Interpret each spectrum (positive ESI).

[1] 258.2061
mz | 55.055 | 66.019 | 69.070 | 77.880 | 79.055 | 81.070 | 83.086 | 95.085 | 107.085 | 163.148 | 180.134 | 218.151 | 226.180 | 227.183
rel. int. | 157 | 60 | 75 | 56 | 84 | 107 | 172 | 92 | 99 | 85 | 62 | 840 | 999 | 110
label | C4H7+ | - | C5H9+ | - | C6H7+ | C6H9+ | C6H11+ | C7H11+ | C8H11+ | C12H19+ | - | - | C13H24NO2+ | -
Annotation: Composition C14H28NO3+; not identified further. Estimated probability 1.00. Retention 10.8 min.

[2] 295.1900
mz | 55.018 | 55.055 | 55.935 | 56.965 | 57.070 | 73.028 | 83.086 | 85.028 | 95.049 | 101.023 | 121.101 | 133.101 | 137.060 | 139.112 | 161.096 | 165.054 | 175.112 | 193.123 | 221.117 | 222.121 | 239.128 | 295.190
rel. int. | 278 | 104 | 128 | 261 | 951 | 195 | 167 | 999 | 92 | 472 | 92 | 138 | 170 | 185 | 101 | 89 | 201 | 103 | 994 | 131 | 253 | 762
label | C3H3O+ | C4H7+ | - | - | C4H9+ | C3H5O2+ | C6H11+ | C4H5O2+ | C6H7O+ | C4H5O3+ | C9H13+ | C10H13+ | C8H9O2+ | C9H15O+ | C11H13O+ | C9H9O3+ | C12H15O+ | C12H17O2+ | C13H17O3+ | - | C13H19O4+ | C17H27O4+ (precursor)
Annotation: Composition C17H27O4+; not identified further. Estimated probability 1.00. Retention 11.0 min.

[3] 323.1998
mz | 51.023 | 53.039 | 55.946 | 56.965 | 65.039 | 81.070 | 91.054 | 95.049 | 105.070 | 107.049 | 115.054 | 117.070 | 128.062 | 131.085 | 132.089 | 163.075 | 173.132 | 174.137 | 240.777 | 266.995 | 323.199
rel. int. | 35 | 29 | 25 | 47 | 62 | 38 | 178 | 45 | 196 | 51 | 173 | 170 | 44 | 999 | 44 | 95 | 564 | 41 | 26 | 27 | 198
label | - | - | - | - | C5H5+ | - | C7H7+ | C6H7O+ | C8H9+ | C7H7O+ | C9H7+ | C9H9+ | - | C10H11+ | - | C10H11O2+ | C13H17+ | - | - | - | C22H27O2+ (precursor)
Annotation: Composition C22H27O2+; not identified further. Estimated probability 0.99. Retention 11.5 min.

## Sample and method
Species: Homo sapiens
Acquired on: Q Exactive
Material: plasma
Clinical group: first episode psychosis
Data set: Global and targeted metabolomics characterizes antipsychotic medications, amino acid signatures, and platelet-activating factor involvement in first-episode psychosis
